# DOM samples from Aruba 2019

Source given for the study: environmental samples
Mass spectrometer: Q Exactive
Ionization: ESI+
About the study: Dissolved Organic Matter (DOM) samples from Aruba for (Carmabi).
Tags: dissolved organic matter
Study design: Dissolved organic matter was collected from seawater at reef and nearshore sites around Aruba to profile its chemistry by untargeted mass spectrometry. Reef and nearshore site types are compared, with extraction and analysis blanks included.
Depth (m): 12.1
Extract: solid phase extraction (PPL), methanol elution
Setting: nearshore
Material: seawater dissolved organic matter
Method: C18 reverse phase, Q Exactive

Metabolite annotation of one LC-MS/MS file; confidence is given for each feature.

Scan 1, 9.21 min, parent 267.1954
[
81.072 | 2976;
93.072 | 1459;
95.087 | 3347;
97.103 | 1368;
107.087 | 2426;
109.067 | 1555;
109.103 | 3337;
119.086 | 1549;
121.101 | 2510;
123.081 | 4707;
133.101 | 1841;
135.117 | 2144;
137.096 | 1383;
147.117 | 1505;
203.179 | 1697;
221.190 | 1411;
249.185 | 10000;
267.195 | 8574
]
Ion C16H27O3+, likely [M+H]+ of C16H26O3; structure open. Confidence 0.93.
Ranked candidates for C16H26O3 [M+H]+: 9-(5-propylfuran-2-yl)nonanoic acid, CCCc1ccc(CCCCCCCCC(=O)O)o1 0.08; 3,4-Dimethyl-5-propyl-2-furanheptanoic acid, CCCc1oc(CCCCCCC(=O)O)c(C)c1C 0.05; not listed 0.87
Assigned peaks: 119.086 C9H11+; 121.101 C9H13+; 123.081 C8H11O+; 133.101 C10H13+; 135.117 C10H15+; 137.096 C9H13O+; 147.117 C11H15+; 203.179 C15H23+; 221.190 C15H25O+; 249.185 C16H25O2+; 267.195 precursor

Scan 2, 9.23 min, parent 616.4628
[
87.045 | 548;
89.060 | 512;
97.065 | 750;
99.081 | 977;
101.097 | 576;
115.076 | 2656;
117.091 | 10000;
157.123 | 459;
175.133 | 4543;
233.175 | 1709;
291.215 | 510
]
[M+NH4]+ of C30H62O11: PPG (10), CC(O)COC(C)COC(C)COC(C)COC(C)COC(C)COC(C)COC(C)COC(C)COC(C)CO, or an isomer much like it. Class: Organooxygen compounds. Confidence 0.94.
Ranked candidates for C30H62O11 [M+NH4]+: PPG (10), CC(O)COC(C)COC(C)COC(C)COC(C)COC(C)COC(C)COC(C)COC(C)COC(C)CO 0.48; CC(O)COC(C)COC(C)COC(C)COC(C)COCC(C)OCC(C)OCC(C)OCC(C)OCC(C)O 0.10; not listed 0.42
Assigned peaks: 87.045 C4H7O2+; 89.060 C4H9O2+; 97.065 C6H9O+; 99.081 C6H11O+; 101.097 C6H13O+; 115.076 C6H11O2+; 117.091 C6H13O2+; 157.123 C9H17O2+; 175.133 C9H19O3+; 233.175 C12H25O4+

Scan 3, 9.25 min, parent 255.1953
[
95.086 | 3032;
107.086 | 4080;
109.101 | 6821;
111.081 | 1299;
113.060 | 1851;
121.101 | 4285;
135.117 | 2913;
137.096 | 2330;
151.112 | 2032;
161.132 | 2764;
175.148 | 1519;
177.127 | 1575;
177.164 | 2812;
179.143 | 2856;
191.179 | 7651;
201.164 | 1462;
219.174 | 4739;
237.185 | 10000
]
The ion is C15H27O3+. Confidence 1.00.
Assigned peaks: 95.086 C7H11+; 107.086 C8H11+; 109.101 C8H13+; 111.081 C7H11O+; 113.060 C6H9O2+; 121.101 C9H13+; 135.117 C10H15+; 137.096 C9H13O+; 151.112 C10H15O+; 161.132 C12H17+; 175.148 C13H19+; 177.127 C12H17O+; 177.164 C13H21+; 179.143 C12H19O+; 191.179 C14H23+; 201.164 C15H21+; 219.174 C15H23O+; 237.185 C15H25O2+

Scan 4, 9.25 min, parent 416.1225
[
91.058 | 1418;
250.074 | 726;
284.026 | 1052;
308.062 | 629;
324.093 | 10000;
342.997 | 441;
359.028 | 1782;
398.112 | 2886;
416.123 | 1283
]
No confident match or formula.

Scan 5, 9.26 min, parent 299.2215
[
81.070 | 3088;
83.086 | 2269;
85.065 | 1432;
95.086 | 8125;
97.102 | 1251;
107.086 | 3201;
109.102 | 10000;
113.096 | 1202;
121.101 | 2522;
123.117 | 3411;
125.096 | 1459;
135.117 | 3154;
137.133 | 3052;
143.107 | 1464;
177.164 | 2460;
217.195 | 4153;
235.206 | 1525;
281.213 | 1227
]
Ion C17H31O4+, likely [M+H]+ of C17H30O4; structure open. Confidence 0.85.
Assigned peaks: 81.070 C6H9+; 83.086 C6H11+; 85.065 C5H9O+; 95.086 C7H11+; 97.102 C7H13+; 107.086 C8H11+; 109.102 C8H13+; 113.096 C7H13O+; 121.101 C9H13+; 123.117 C9H15+; 125.096 C8H13O+; 135.117 C10H15+; 137.133 C10H17+; 143.107 C8H15O2+; 177.164 C13H21+; 217.195 C16H25+; 235.206 C16H27O+

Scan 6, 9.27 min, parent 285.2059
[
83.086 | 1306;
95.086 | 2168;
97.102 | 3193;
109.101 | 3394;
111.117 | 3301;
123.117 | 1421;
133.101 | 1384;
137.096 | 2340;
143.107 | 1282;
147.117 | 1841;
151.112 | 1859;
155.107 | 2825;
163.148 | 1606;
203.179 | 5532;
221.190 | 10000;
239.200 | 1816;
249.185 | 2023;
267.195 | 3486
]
The ion is C16H29O4+. Confidence 0.99.
Assigned peaks: 83.086 C6H11+; 95.086 C7H11+; 97.102 C7H13+; 109.101 C8H13+; 111.117 C8H15+; 123.117 C9H15+; 133.101 C10H13+; 137.096 C9H13O+; 143.107 C8H15O2+; 147.117 C11H15+; 151.112 C10H15O+; 155.107 C9H15O2+; 163.148 C12H19+; 203.179 C15H23+; 221.190 C15H25O+; 239.200 C15H27O2+; 249.185 C16H25O2+; 267.195 C16H27O3+

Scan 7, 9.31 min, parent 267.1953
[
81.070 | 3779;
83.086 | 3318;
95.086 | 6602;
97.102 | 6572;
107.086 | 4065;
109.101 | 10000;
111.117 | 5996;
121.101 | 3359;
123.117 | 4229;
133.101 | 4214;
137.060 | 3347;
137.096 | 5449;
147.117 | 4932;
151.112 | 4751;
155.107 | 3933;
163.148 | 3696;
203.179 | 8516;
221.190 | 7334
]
The ion is C16H27O3+. Confidence 0.97.
Assigned peaks: 81.070 C6H9+; 83.086 C6H11+; 95.086 C7H11+; 97.102 C7H13+; 107.086 C8H11+; 109.101 C8H13+; 111.117 C8H15+; 121.101 C9H13+; 123.117 C9H15+; 133.101 C10H13+; 137.060 C8H9O2+; 137.096 C9H13O+; 147.117 C11H15+; 151.112 C10H15O+; 155.107 C9H15O2+; 163.148 C12H19+; 203.179 C15H23+; 221.190 C15H25O+

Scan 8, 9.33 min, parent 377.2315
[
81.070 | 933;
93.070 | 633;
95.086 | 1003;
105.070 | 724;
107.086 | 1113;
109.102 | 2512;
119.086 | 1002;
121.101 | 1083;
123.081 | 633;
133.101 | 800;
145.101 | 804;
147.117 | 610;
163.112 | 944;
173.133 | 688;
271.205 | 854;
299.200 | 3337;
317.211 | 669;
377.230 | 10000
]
Unknown.

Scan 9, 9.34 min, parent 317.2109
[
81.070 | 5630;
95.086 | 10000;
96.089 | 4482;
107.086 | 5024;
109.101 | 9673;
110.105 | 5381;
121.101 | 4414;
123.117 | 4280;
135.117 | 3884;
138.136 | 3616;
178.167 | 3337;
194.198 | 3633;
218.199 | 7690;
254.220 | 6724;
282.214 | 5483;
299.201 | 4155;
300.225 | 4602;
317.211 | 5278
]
The ion is C20H29O3+. Confidence 1.00.
Assigned peaks: 81.070 C6H9+; 95.086 C7H11+; 107.086 C8H11+; 109.101 C8H13+; 121.101 C9H13+; 123.117 C9H15+; 135.117 C10H15+; 299.201 C20H27O2+; 317.211 precursor

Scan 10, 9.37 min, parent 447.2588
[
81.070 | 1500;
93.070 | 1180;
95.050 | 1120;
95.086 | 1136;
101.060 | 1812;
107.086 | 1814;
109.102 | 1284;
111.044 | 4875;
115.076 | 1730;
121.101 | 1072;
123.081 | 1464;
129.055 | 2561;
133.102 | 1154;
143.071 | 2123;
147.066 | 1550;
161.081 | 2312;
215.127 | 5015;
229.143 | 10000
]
The ion is C22H39O9+. This ion alone may not settle the call. Confidence 0.96.
Assigned peaks: 81.070 C6H9+; 93.070 C7H9+; 95.050 C6H7O+; 95.086 C7H11+; 101.060 C5H9O2+; 107.086 C8H11+; 109.102 C8H13+; 111.044 C6H7O2+; 115.076 C6H11O2+; 121.101 C9H13+; 123.081 C8H11O+; 129.055 C6H9O3+; 133.102 C10H13+; 143.071 C7H11O3+; 147.066 C6H11O4+; 161.081 C7H13O4+; 215.127 C11H19O4+; 229.143 C12H21O4+

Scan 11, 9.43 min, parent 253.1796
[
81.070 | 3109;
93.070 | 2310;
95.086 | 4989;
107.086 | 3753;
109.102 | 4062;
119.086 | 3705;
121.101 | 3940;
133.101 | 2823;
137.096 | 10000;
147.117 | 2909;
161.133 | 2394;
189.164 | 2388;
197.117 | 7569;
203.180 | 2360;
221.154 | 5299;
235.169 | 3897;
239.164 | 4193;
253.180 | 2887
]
The ion is C15H25O3+. Confidence 1.00.
Assigned peaks: 81.070 C6H9+; 93.070 C7H9+; 95.086 C7H11+; 107.086 C8H11+; 109.102 C8H13+; 119.086 C9H11+; 121.101 C9H13+; 133.101 C10H13+; 137.096 C9H13O+; 147.117 C11H15+; 161.133 C12H17+; 189.164 C14H21+; 197.117 C11H17O3+; 221.154 C14H21O2+; 235.169 C15H23O2+; 239.164 C14H23O3+; 253.180 precursor

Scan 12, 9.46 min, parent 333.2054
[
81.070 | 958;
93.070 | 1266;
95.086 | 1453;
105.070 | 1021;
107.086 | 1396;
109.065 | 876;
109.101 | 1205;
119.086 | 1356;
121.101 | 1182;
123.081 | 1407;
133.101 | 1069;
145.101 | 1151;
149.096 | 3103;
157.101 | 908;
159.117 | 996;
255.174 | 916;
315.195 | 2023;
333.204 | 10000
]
Unknown.

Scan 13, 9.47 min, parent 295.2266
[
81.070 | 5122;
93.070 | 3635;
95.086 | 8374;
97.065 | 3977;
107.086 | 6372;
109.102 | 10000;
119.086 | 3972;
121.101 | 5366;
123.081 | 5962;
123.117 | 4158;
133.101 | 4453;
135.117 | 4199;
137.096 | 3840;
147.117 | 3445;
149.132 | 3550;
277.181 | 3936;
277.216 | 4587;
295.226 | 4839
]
The ion is C18H31O3+. Confidence 1.00.
Assigned peaks: 81.070 C6H9+; 93.070 C7H9+; 95.086 C7H11+; 97.065 C6H9O+; 107.086 C8H11+; 109.102 C8H13+; 119.086 C9H11+; 121.101 C9H13+; 123.081 C8H11O+; 123.117 C9H15+; 133.101 C10H13+; 135.117 C10H15+; 137.096 C9H13O+; 147.117 C11H15+; 149.132 C11H17+; 277.216 C18H29O2+; 295.226 precursor

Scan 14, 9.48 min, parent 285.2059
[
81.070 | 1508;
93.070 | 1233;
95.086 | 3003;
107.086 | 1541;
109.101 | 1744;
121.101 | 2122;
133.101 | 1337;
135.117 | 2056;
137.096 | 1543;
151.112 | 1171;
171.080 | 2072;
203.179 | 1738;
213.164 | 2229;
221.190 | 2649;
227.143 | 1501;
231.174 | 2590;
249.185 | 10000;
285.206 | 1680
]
The ion is C16H29O4+. Confidence 1.00.
Assigned peaks: 81.070 C6H9+; 93.070 C7H9+; 95.086 C7H11+; 107.086 C8H11+; 109.101 C8H13+; 121.101 C9H13+; 133.101 C10H13+; 135.117 C10H15+; 137.096 C9H13O+; 151.112 C10H15O+; 203.179 C15H23+; 213.164 C16H21+; 221.190 C15H25O+; 231.174 C16H23O+; 249.185 C16H25O2+; 285.206 precursor

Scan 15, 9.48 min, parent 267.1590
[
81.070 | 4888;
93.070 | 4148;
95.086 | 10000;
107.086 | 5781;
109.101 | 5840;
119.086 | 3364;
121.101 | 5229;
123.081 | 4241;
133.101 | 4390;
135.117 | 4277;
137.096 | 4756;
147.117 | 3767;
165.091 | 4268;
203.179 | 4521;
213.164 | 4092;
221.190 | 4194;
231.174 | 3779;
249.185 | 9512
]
The ion is C15H23O4+. Confidence 0.99.
Assigned peaks: 81.070 C6H9+; 93.070 C7H9+; 95.086 C7H11+; 107.086 C8H11+; 109.101 C8H13+; 119.086 C9H11+; 121.101 C9H13+; 123.081 C8H11O+; 133.101 C10H13+; 135.117 C10H15+; 137.096 C9H13O+; 147.117 C11H15+; 165.091 C10H13O2+

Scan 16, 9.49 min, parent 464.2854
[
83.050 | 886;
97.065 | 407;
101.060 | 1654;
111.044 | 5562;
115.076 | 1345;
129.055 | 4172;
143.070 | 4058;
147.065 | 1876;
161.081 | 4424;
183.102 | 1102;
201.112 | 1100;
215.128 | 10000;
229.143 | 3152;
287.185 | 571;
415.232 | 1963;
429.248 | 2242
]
Ion C22H42NO9+, likely [M+NH4]+ of C22H38O9; structure open. Confidence 0.99.
Assigned peaks: 83.050 C5H7O+; 97.065 C6H9O+; 101.060 C5H9O2+; 111.044 C6H7O2+; 115.076 C6H11O2+; 129.055 C6H9O3+; 143.070 C7H11O3+; 147.065 C6H11O4+; 161.081 C7H13O4+; 183.102 C10H15O3+; 201.112 C10H17O4+; 215.128 C11H19O4+; 229.143 C12H21O4+; 287.185 C15H27O5+; 415.232 C21H35O8+; 429.248 C22H37O8+

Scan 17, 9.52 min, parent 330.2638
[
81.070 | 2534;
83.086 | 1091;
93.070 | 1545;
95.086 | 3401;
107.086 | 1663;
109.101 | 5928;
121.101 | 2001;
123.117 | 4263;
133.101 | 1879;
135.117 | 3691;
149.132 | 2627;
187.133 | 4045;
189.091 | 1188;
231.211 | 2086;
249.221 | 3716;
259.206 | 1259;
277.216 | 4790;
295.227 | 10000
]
Ion C18H36NO4+, likely [M+NH4]+ of C18H32O4; structure open. Confidence 0.98.
Assigned peaks: 81.070 C6H9+; 83.086 C6H11+; 93.070 C7H9+; 95.086 C7H11+; 107.086 C8H11+; 109.101 C8H13+; 121.101 C9H13+; 123.117 C9H15+; 133.101 C10H13+; 135.117 C10H15+; 149.132 C11H17+; 187.133 C10H19O3+; 231.211 C17H27+; 249.221 C17H29O+; 259.206 C18H27O+; 277.216 C18H29O2+; 295.227 C18H31O3+

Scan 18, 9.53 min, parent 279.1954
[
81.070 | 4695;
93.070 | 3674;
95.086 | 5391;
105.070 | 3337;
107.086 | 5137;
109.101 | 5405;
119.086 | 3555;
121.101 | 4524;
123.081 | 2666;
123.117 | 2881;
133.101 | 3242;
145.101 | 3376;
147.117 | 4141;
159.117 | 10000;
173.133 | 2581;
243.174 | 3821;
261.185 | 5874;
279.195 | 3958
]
The ion is C17H27O3+. Confidence 1.00.
Assigned peaks: 81.070 C6H9+; 93.070 C7H9+; 95.086 C7H11+; 105.070 C8H9+; 107.086 C8H11+; 109.101 C8H13+; 119.086 C9H11+; 121.101 C9H13+; 123.081 C8H11O+; 123.117 C9H15+; 133.101 C10H13+; 145.101 C11H13+; 147.117 C11H15+; 159.117 C12H15+; 173.133 C13H17+; 243.174 C17H23O+; 261.185 C17H25O2+; 279.195 precursor

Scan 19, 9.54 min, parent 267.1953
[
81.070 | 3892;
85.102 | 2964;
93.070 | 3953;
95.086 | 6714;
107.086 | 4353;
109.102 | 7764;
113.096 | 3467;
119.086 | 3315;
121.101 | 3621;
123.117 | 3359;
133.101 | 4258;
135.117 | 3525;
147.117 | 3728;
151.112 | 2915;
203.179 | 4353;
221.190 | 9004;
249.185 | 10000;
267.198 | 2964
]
The ion is C16H27O3+. Confidence 1.00.
Assigned peaks: 81.070 C6H9+; 85.102 C6H13+; 93.070 C7H9+; 95.086 C7H11+; 107.086 C8H11+; 109.102 C8H13+; 113.096 C7H13O+; 119.086 C9H11+; 121.101 C9H13+; 123.117 C9H15+; 133.101 C10H13+; 135.117 C10H15+; 147.117 C11H15+; 151.112 C10H15O+; 203.179 C15H23+; 221.190 C15H25O+; 249.185 C16H25O2+; 267.198 precursor

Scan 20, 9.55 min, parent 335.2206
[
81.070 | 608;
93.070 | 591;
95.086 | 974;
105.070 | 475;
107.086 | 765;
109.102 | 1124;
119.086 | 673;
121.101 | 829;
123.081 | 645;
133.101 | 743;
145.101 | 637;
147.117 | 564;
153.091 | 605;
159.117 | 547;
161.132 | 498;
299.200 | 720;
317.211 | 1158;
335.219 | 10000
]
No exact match. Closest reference: FA 18:2;O3 ([M+H-2H2O]+ 293.2111), shifted by +42.0106 (+C2H2O). That gives C20H31O4+. The link is tentative.
Assigned peaks: 81.070 C6H9+; 93.070 C7H9+; 95.086 C7H11+; 105.070 C8H9+; 107.086 C8H11+; 109.102 C8H13+; 119.086 C9H11+; 121.101 C9H13+; 123.081 C8H11O+; 133.101 C10H13+; 145.101 C11H13+; 147.117 C11H15+; 159.117 C12H15+; 161.132 C12H17+; 317.211 C20H29O3+; 335.219 precursor

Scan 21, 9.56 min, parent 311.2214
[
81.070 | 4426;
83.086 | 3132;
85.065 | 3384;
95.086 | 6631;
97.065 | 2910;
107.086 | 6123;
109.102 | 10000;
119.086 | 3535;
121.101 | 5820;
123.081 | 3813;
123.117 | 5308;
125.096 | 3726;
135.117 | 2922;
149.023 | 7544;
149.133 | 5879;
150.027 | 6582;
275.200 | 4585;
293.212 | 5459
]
The ion is C18H31O4+. Confidence 1.00.
Assigned peaks: 81.070 C6H9+; 83.086 C6H11+; 85.065 C5H9O+; 95.086 C7H11+; 97.065 C6H9O+; 107.086 C8H11+; 109.102 C8H13+; 119.086 C9H11+; 121.101 C9H13+; 123.081 C8H11O+; 123.117 C9H15+; 125.096 C8H13O+; 135.117 C10H15+; 149.133 C11H17+; 275.200 C18H27O2+; 293.212 C18H29O3+

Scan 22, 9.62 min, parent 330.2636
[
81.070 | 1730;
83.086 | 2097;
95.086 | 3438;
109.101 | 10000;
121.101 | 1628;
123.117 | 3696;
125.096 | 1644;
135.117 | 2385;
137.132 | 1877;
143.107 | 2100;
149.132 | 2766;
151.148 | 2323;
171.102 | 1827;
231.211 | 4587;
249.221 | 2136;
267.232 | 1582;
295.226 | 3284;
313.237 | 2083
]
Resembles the [M+NH4]+ spectrum of Nephrosteranic acid (CCCCCCCCCCCC1OC(=O)C(C)C1C(=O)O, m/z 316.2482); the precursor differs by +CH2. Ion C18H36NO4+, neutral C18H32O4. The formula is firmer than the structure.
Assigned peaks: 81.070 C6H9+; 83.086 C6H11+; 95.086 C7H11+; 109.101 C8H13+; 121.101 C9H13+; 123.117 C9H15+; 135.117 C10H15+; 137.132 C10H17+; 149.132 C11H17+; 151.148 C11H19+; 231.211 C17H27+; 249.221 C17H29O+; 267.232 C17H31O2+; 295.226 C18H31O3+; 313.237 C18H33O4+

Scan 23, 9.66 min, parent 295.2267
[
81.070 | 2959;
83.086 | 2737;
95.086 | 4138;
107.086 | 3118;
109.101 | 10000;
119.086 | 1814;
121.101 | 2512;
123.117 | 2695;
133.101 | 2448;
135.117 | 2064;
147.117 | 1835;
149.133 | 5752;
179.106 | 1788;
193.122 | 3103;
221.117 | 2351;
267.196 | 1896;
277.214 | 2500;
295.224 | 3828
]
The ion is C18H31O3+. Confidence 1.00.
Assigned peaks: 81.070 C6H9+; 83.086 C6H11+; 95.086 C7H11+; 107.086 C8H11+; 109.101 C8H13+; 119.086 C9H11+; 121.101 C9H13+; 123.117 C9H15+; 133.101 C10H13+; 135.117 C10H15+; 147.117 C11H15+; 149.133 C11H17+; 179.106 C11H15O2+; 193.122 C12H17O2+; 267.196 C16H27O3+; 295.224 precursor

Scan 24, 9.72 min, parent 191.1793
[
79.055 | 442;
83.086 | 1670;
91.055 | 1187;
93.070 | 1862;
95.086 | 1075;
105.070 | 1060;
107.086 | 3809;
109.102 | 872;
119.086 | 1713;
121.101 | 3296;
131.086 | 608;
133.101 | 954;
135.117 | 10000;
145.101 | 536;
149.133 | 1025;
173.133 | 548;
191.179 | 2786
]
The ion is C14H23+. Confidence 1.00.
Assigned peaks: 79.055 C6H7+; 83.086 C6H11+; 91.055 C7H7+; 93.070 C7H9+; 95.086 C7H11+; 105.070 C8H9+; 107.086 C8H11+; 109.102 C8H13+; 119.086 C9H11+; 121.101 C9H13+; 133.101 C10H13+; 135.117 C10H15+; 149.133 C11H17+; 191.179 precursor

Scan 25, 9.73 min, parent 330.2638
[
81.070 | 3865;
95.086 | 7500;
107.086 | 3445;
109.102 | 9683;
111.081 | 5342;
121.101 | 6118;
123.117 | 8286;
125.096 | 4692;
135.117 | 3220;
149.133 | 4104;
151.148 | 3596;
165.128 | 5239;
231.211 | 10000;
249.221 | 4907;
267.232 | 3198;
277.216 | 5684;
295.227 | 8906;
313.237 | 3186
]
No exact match. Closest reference: Nephrosteranic acid, CCCCCCCCCCCC1OC(=O)C(C)C1C(=O)O ([M+NH4]+ 316.2482), shifted by +14.0157 (+CH2). Likely C18H32O4, observed as [M+NH4]+. The formula is firmer than the structure.
Assigned peaks: 81.070 C6H9+; 95.086 C7H11+; 107.086 C8H11+; 109.102 C8H13+; 121.101 C9H13+; 123.117 C9H15+; 135.117 C10H15+; 149.133 C11H17+; 151.148 C11H19+; 231.211 C17H27+; 249.221 C17H29O+; 267.232 C17H31O2+; 277.216 C18H29O2+; 295.227 C18H31O3+

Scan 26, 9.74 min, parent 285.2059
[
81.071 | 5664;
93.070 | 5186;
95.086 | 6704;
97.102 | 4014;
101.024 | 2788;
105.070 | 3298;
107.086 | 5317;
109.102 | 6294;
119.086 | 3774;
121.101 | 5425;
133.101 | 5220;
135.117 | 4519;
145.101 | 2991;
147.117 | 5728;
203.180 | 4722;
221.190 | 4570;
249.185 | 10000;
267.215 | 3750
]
The ion is C16H29O4+. Confidence 1.00.
Assigned peaks: 81.071 C6H9+; 93.070 C7H9+; 95.086 C7H11+; 97.102 C7H13+; 101.024 C4H5O3+; 105.070 C8H9+; 107.086 C8H11+; 109.102 C8H13+; 119.086 C9H11+; 121.101 C9H13+; 133.101 C10H13+; 135.117 C10H15+; 145.101 C11H13+; 147.117 C11H15+; 203.180 C15H23+; 221.190 C15H25O+; 249.185 C16H25O2+

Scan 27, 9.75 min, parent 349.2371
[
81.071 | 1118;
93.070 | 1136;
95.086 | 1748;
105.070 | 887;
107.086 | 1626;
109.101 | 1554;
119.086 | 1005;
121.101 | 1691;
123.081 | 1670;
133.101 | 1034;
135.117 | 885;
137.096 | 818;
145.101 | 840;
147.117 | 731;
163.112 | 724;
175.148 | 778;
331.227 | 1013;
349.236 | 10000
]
The ion is C21H33O4+. Confidence 0.99.
Assigned peaks: 81.071 C6H9+; 93.070 C7H9+; 95.086 C7H11+; 105.070 C8H9+; 107.086 C8H11+; 109.101 C8H13+; 119.086 C9H11+; 121.101 C9H13+; 123.081 C8H11O+; 133.101 C10H13+; 135.117 C10H15+; 137.096 C9H13O+; 145.101 C11H13+; 147.117 C11H15+; 163.112 C11H15O+; 175.148 C13H19+; 331.227 C21H31O3+; 349.236 precursor

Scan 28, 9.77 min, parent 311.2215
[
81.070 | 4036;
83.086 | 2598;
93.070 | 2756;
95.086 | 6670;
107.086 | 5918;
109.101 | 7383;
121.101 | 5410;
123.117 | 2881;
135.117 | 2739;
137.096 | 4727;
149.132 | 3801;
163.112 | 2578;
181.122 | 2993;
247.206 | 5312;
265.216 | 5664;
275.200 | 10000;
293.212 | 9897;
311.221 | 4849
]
The ion is C18H31O4+. Class: Fatty Acyls. Confidence 1.00.
Assigned peaks: 81.070 C6H9+; 83.086 C6H11+; 93.070 C7H9+; 95.086 C7H11+; 107.086 C8H11+; 109.101 C8H13+; 121.101 C9H13+; 123.117 C9H15+; 135.117 C10H15+; 137.096 C9H13O+; 149.132 C11H17+; 163.112 C11H15O+; 181.122 C11H17O2+; 247.206 C17H27O+; 265.216 C17H29O2+; 275.200 C18H27O2+; 293.212 C18H29O3+; 311.221 precursor

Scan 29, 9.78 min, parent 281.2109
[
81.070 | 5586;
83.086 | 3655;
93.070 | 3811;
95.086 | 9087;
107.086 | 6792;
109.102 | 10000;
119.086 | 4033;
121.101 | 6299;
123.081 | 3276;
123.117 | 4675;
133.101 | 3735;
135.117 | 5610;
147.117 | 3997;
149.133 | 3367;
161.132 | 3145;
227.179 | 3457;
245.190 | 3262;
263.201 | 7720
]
The ion is C17H29O3+. Confidence 1.00.
Assigned peaks: 81.070 C6H9+; 83.086 C6H11+; 93.070 C7H9+; 95.086 C7H11+; 107.086 C8H11+; 109.102 C8H13+; 119.086 C9H11+; 121.101 C9H13+; 123.081 C8H11O+; 123.117 C9H15+; 133.101 C10H13+; 135.117 C10H15+; 147.117 C11H15+; 149.133 C11H17+; 161.132 C12H17+; 227.179 C17H23+; 245.190 C17H25O+; 263.201 C17H27O2+
